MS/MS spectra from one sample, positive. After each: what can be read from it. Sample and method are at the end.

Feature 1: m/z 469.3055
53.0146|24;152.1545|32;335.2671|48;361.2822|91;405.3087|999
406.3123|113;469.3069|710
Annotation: Unknown. Elutes at 370 s.

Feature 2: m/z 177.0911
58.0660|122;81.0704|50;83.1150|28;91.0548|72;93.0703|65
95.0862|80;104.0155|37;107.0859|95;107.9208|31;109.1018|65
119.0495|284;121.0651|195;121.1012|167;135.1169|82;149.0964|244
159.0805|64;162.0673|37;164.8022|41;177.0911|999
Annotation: Composition C11H13O2+; not identified further. Elutes at 371 s.
Assigned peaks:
81.0704: C6H9+ (loss of C5H4O2)
91.0548: C7H7+ (loss of C4H6O2)
93.0703: C7H9+ (loss of C4H4O2)
95.0862: C7H11+ (loss of C4H2O2)
107.0859: C8H11+ (loss of C3H2O2)
119.0495: C8H7O+ (loss of C3H6O)
121.0651: C8H9O+ (loss of C3H4O)
121.1012: C9H13+ (loss of C2O2)
149.0964: C10H13O+ (loss of CO)
159.0805: C11H11O+ (loss of H2O)
162.0673: C10H10O2+•
177.0911: C11H13O2+ (precursor)

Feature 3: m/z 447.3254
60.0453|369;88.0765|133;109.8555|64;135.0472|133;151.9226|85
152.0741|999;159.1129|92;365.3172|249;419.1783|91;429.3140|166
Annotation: Unassigned. Elutes at 371 s.

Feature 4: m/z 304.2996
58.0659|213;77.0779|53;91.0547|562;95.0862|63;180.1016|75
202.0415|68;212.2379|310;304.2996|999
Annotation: Benzododecinium, CCCCCCCCCCCC[N+](C)(C)Cc1ccccc1 or a close isomer (C21H38N, [M]+). Class: Benzene and substituted derivatives. Elutes at 373 s.
Assigned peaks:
58.0659: C3H8N+
91.0547: C7H7+
95.0862: C7H11+
212.2379: C14H30N+ (loss of C7H8)
304.2996: C21H38N+ (precursor)
Structure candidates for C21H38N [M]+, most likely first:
0.95 Benzododecinium, CCCCCCCCCCCC[N+](C)(C)Cc1ccccc1
0.05 something else

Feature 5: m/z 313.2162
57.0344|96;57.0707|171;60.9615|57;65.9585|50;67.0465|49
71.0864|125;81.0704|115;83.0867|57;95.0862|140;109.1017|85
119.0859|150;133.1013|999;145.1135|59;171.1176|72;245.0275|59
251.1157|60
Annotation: Composition C21H29O2+; not identified further. Elutes at 377 s.
Assigned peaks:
57.0344: C3H5O+
57.0707: C4H9+
71.0864: C5H11+
81.0704: C6H9+
83.0867: C6H11+
95.0862: C7H11+
109.1017: C8H13+
119.0859: C9H11+ (loss of C12H18O2)
133.1013: C10H13+ (loss of C11H16O2)
171.1176: C13H15+ (loss of C8H14O2)
Structure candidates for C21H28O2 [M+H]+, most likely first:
0.12 CC(=O)OC1CCC2C3CCc4cc(C)ccc4C3CCC12C
0.08 CC(=O)OC1CCC2C3CCc4c(C)cccc4C3CCC12C
0.80 something else

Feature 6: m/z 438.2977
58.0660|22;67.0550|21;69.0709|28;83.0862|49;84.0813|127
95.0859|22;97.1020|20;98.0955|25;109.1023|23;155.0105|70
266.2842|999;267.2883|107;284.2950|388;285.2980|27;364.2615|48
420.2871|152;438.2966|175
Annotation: [M+H]+ of LPE O-16:1, C21H44NO6P; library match, given at the level the spectrum supports. (ether lysophosphatidylethanolamine). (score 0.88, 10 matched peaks). Elutes at 381 s.
Assigned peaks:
83.0862: C6H11+
84.0813: C5H10N+
95.0859: C7H11+
97.1020: C7H13+
155.0105: C3H8O5P+
266.2842: C18H36N+ (loss of C3H9O6P)
284.2950: C18H38NO+ (loss of C3H7O5P)
364.2615: C18H39NO4P+ (loss of C3H6O2)
420.2871: C21H43NO5P+ (loss of H2O)
438.2966: C21H45NO6P+ (precursor)

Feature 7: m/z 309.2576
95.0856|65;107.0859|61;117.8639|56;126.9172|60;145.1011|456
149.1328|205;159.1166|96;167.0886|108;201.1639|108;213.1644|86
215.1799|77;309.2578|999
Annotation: Ion formula probably C23H33+. Elutes at 382 s.
Assigned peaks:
95.0856: C7H11+
107.0859: C8H11+
145.1011: C11H13+ (loss of C12H20)
149.1328: C11H17+ (loss of C12H16)
159.1166: C12H15+ (loss of C11H18)
201.1639: C15H21+ (loss of C8H12)
213.1644: C16H21+ (loss of C7H12)
215.1799: C16H23+ (loss of C7H10)
309.2578: C23H33+ (precursor)

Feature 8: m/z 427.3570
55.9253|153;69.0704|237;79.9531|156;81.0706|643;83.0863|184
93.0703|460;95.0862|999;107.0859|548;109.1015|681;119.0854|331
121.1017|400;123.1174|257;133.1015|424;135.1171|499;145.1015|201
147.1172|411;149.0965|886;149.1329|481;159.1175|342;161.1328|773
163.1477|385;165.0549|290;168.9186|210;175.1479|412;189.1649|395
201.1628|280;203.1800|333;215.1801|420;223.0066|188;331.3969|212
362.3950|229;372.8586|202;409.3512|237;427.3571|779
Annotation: Composition C29H47O2+; not identified further. Class: Steroids and steroid derivatives. Elutes at 389 s.
Assigned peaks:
69.0704: C5H9+
81.0706: C6H9+
83.0863: C6H11+
93.0703: C7H9+
95.0862: C7H11+
107.0859: C8H11+
109.1015: C8H13+
119.0854: C9H11+
121.1017: C9H13+
123.1174: C9H15+
133.1015: C10H13+
135.1171: C10H15+
145.1015: C11H13+
147.1172: C11H15+
149.0965: C10H13O+
149.1329: C11H17+
159.1175: C12H15+
161.1328: C12H17+
163.1477: C12H19+
175.1479: C13H19+
189.1649: C14H21+
203.1800: C15H23+
215.1801: C16H23+
427.3571: C29H47O2+ (precursor)

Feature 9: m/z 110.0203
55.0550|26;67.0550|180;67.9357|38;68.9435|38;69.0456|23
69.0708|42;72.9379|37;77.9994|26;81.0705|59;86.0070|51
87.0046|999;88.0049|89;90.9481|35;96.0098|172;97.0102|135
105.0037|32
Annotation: No confident match or formula. Elutes at 391 s.

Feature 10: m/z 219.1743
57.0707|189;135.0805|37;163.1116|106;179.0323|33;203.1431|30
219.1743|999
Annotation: Ion C15H23O+, likely [M+H]+ of C15H22O; structure open. Elutes at 391 s.
Assigned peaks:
57.0707: C4H9+ (loss of C11H14O)
135.0805: C9H11O+ (loss of C6H12)
163.1116: C11H15O+ (loss of C4H8)
203.1431: C14H19O+ (loss of CH4)
219.1743: C15H23O+ (precursor)
Structure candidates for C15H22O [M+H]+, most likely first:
0.13 3,5-Di-tert-butylbenzaldehyde, CC(C)(C)c1cc(C=O)cc(C(C)(C)C)c1
0.87 something else

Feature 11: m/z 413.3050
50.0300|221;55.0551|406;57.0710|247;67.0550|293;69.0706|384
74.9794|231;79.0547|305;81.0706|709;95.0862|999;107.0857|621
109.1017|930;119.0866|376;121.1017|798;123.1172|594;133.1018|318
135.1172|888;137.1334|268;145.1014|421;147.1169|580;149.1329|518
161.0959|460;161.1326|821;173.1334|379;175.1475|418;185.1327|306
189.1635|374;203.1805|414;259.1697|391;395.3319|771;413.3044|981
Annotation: Composition C27H41O3+; not identified further. Elutes at 392 s.
Assigned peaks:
55.0551: C4H7+
57.0710: C4H9+
67.0550: C5H7+
69.0706: C5H9+
79.0547: C6H7+
81.0706: C6H9+
95.0862: C7H11+
107.0857: C8H11+
109.1017: C8H13+
119.0866: C9H11+
121.1017: C9H13+
123.1172: C9H15+
133.1018: C10H13+
135.1172: C10H15+
137.1334: C10H17+
145.1014: C11H13+
147.1169: C11H15+
149.1329: C11H17+
161.0959: C11H13O+
161.1326: C12H17+
173.1334: C13H17+
185.1327: C14H17+
189.1635: C14H21+
203.1805: C15H23+
259.1697: C17H23O2+ (loss of C10H18O)
413.3044: C27H41O3+ (precursor)

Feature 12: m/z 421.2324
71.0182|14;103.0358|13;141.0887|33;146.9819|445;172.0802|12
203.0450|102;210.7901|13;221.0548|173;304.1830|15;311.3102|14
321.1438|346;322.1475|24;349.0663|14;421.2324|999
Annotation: Ion C18H39NaO7P+, likely [M+Na]+ of C18H39O7P; structure open. Class: Organic phosphoric acids and derivatives. Elutes at 392 s.
Assigned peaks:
141.0887: C6H14NaO2+
146.9819: C2H5NaO4P+
203.0450: C6H13NaO4P+
221.0548: C6H15NaO5P+
321.1438: C12H27NaO6P+ (loss of C6H12O)
421.2324: C18H39NaO7P+ (precursor)
Structure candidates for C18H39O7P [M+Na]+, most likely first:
0.17 Tri(butoxyethyl)phosphate, CCCCOCCOP(=O)(OCCOCCCC)OCCOCCCC
0.83 something else

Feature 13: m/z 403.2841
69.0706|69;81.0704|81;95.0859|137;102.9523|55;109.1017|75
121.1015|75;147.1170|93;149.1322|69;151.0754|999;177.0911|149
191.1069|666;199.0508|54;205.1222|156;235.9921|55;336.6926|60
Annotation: Composition C25H39O4+; not identified further. Elutes at 393 s.
Assigned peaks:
69.0706: C5H9+
81.0704: C6H9+
95.0859: C7H11+
109.1017: C8H13+
121.1015: C9H13+
147.1170: C11H15+
149.1322: C11H17+
151.0754: C9H11O2+
177.0911: C11H13O2+
191.1069: C12H15O2+
205.1222: C13H17O2+ (loss of C12H22O2)

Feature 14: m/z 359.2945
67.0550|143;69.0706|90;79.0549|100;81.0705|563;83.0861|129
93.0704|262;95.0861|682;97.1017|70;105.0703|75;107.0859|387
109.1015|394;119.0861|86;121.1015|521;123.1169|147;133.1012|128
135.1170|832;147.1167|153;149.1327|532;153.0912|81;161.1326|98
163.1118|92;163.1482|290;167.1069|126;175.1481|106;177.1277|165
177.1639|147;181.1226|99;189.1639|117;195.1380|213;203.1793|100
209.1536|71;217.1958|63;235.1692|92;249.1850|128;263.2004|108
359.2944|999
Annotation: [M+H-H2O]+ of Lithocholic acid (C24H40O3); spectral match. OC(=O)CCC(C)C1CCC2C3CCC4CC(O)CCC4(C)C3CCC12C. Class: Lipids and lipid-like molecules / Steroids and steroid derivatives. Elutes at 394 s.
Assigned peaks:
67.0550: C5H7+
69.0706: C5H9+
79.0549: C6H7+
81.0705: C6H9+
83.0861: C6H11+
93.0704: C7H9+
95.0861: C7H11+
97.1017: C7H13+
105.0703: C8H9+
107.0859: C8H11+
109.1015: C8H13+
119.0861: C9H11+
121.1015: C9H13+
123.1169: C9H15+
133.1012: C10H13+
135.1170: C10H15+
147.1167: C11H15+
149.1327: C11H17+
153.0912: C9H13O2+
161.1326: C12H17+ (loss of C12H22O2)
163.1118: C11H15O+ (loss of C13H24O)
163.1482: C12H19+ (loss of C12H20O2)
167.1069: C10H15O2+ (loss of C14H24)
175.1481: C13H19+ (loss of C11H20O2)
177.1277: C12H17O+ (loss of C12H22O)
177.1639: C13H21+ (loss of C11H18O2)
181.1226: C11H17O2+ (loss of C13H22)
189.1639: C14H21+ (loss of C10H18O2)
195.1380: C12H19O2+ (loss of C12H20)
203.1793: C15H23+ (loss of C9H16O2)
209.1536: C13H21O2+ (loss of C11H18)
217.1958: C16H25+ (loss of C8H14O2)
235.1692: C15H23O2+ (loss of C9H16)
249.1850: C16H25O2+ (loss of C8H14)
263.2004: C17H27O2+ (loss of C7H12)
359.2944: C24H39O2+ (precursor)

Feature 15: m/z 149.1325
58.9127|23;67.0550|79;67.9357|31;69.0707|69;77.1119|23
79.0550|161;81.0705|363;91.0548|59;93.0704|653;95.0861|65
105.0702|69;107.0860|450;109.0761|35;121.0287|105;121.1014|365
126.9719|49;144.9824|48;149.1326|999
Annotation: Composition C11H17+; not identified further. Elutes at 395 s.
Assigned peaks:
67.0550: C5H7+ (loss of C6H10)
69.0707: C5H9+ (loss of C6H8)
79.0550: C6H7+ (loss of C5H10)
81.0705: C6H9+ (loss of C5H8)
91.0548: C7H7+ (loss of C4H10)
93.0704: C7H9+ (loss of C4H8)
95.0861: C7H11+ (loss of C4H6)
105.0702: C8H9+ (loss of C3H8)
107.0860: C8H11+ (loss of C3H6)
121.1014: C9H13+ (loss of C2H4)
149.1326: C11H17+ (precursor)

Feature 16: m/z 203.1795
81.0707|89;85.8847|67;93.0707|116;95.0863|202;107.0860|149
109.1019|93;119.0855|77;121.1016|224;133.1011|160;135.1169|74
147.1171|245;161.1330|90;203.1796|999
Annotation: Composition C15H23+; not identified further. Elutes at 396 s.
Assigned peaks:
81.0707: C6H9+ (loss of C9H14)
93.0707: C7H9+ (loss of C8H14)
95.0863: C7H11+ (loss of C8H12)
107.0860: C8H11+ (loss of C7H12)
109.1019: C8H13+ (loss of C7H10)
119.0855: C9H11+ (loss of C6H12)
121.1016: C9H13+ (loss of C6H10)
133.1011: C10H13+ (loss of C5H10)
135.1169: C10H15+ (loss of C5H8)
147.1171: C11H15+ (loss of C4H8)
161.1330: C12H17+ (loss of C3H6)
203.1796: C15H23+ (precursor)

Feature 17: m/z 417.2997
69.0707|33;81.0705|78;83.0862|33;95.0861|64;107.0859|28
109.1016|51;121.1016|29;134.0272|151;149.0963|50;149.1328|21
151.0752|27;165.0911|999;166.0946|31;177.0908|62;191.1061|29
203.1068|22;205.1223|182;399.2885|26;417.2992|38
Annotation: Composition C26H41O4+; not identified further. Class: Prenol lipids. Elutes at 396 s.
Assigned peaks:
81.0705: C6H9+
95.0861: C7H11+
109.1016: C8H13+
149.0963: C10H13O+
165.0911: C10H13O2+
177.0908: C11H13O2+
205.1223: C13H17O2+
417.2992: C26H41O4+ (precursor)

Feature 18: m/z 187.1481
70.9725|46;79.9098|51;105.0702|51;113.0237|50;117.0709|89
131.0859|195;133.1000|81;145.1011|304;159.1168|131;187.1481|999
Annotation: Composition C14H19+; not identified further. Elutes at 397 s.
Assigned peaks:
105.0702: C8H9+ (loss of C6H10)
117.0709: C9H9+ (loss of C5H10)
131.0859: C10H11+ (loss of C4H8)
145.1011: C11H13+ (loss of C3H6)
159.1168: C12H15+ (loss of C2H4)
187.1481: C14H19+ (precursor)

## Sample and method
Organism or sample type: Rattus norvegicus
Instrument: Q Exactive
Sleep: ad libitum
Time: time point 3
Treatment: control diet
Extract: methanol-water methanol-water (1:1)
Strain: Sprague Dawley
Method: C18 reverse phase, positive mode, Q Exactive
Material: feces
Latitude and longitude as deposited: 42.06 N, 87.67 W
Project: ONR Primary - Stool and Plasma
